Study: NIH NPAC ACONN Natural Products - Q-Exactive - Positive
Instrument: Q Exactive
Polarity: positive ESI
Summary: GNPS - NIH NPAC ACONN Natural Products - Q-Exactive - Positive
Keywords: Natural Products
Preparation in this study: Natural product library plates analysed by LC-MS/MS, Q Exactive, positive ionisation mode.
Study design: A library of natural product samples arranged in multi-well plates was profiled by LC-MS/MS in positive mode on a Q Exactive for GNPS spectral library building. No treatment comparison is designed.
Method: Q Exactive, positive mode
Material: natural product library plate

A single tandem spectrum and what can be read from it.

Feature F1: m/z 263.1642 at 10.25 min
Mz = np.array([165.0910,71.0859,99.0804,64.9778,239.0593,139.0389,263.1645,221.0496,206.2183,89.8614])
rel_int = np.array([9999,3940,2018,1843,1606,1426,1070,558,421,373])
annotation = ["C10H13O2+","C5H11+","C6H11O+","","","C7H7O3+","C16H23O3+ (precursor)","","",""]

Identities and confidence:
F1 (263.1642): The ion is C16H23O3+.
Candidates for C16H22O3 [M+H]+, with the chance of each: (2-methoxy-4-prop-2-enylphenyl) hexanoate, C=CCc1ccc(OC(=O)CCCCC)c(OC)c1, p=0.11 | (2-methoxy-4-prop-1-enylphenyl) hexanoate, CC=Cc1ccc(OC(=O)CCCCC)c(OC)c1, p=0.05 | none of these, p=0.84
